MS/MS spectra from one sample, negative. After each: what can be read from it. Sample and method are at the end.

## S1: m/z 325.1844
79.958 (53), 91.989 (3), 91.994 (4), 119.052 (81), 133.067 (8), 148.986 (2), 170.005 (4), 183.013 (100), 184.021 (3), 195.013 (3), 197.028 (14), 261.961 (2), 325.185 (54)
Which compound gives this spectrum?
Assigned ions: 197.028 C9H9O3S-, 183.013 C8H7O3S-. C18H29O3S-; most likely C18H30O3S as [M-H]-. No structure assigned. Class: Benzene and substituted derivatives. Confidence 0.98. RT 90 s. Energy setting: 53.
Possible structures for C18H30O3S [M-H]- (probability): 4-dodecan-3-ylbenzenesulfonic acid, CCCCCCCCCC(CC)c1ccc(S(=O)(=O)O)cc1: 14% | 2-dodecan-3-ylbenzenesulfonic acid, CCCCCCCCCC(CC)c1ccccc1S(=O)(=O)O: 5% | 4-dodecan-2-ylbenzenesulfonic acid, CCCCCCCCCCC(C)c1ccc(S(=O)(=O)O)cc1: 5% | none of these: 76%

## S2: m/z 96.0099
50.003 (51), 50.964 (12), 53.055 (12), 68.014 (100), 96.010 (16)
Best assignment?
Fragments: 68.014 C3H2NO-, 50.003 C3N-. Composition C4H2NO2-; not identified further. Confidence 0.92. RT 221 s. Energy setting: 53.

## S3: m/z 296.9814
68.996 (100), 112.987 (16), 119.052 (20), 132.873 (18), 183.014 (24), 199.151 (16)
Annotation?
Composition C5H4F6NaO6-; not identified further. This ion alone may not settle the call. Confidence 0.95. RT 327 s. Energy setting: 53.

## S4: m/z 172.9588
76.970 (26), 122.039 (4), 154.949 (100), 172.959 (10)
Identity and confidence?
Fragments: 154.949 C2H3O4S2-, 76.970 CHO2S-. Composition C2H5O5S2-; not identified further. Confidence 0.94. RT 667 s. Energy setting: 53.

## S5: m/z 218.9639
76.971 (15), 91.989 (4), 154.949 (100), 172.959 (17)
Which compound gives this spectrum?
Composition C3H7O7S2-; not identified further. This ion alone may not settle the call. Confidence 0.93. RT 671 s. Energy setting: 53.

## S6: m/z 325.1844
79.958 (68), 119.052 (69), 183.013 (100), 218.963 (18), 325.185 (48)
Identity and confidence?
C18H29O3S-; most likely C18H30O3S as [M-H]-. No structure assigned. Confidence 0.97. RT 1815 s. Energy setting: 53.
Possible structures for C18H30O3S [M-H]- (probability): 4-dodecan-3-ylbenzenesulfonic acid, CCCCCCCCCC(CC)c1ccc(S(=O)(=O)O)cc1: 14% | 2-dodecan-3-ylbenzenesulfonic acid, CCCCCCCCCC(CC)c1ccccc1S(=O)(=O)O: 5% | 4-dodecan-2-ylbenzenesulfonic acid, CCCCCCCCCCC(C)c1ccc(S(=O)(=O)O)cc1: 5% | none of these: 76%

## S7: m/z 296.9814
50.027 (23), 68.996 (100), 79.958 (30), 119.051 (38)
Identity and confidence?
Composition C5H4F6NaO6-; not identified further. This ion alone may not settle the call. Confidence 0.90. RT 1818 s. Energy setting: 53.

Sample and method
Mass spectrometer: Thermo Q Exactive Orbitrap
Run type: blank
Study: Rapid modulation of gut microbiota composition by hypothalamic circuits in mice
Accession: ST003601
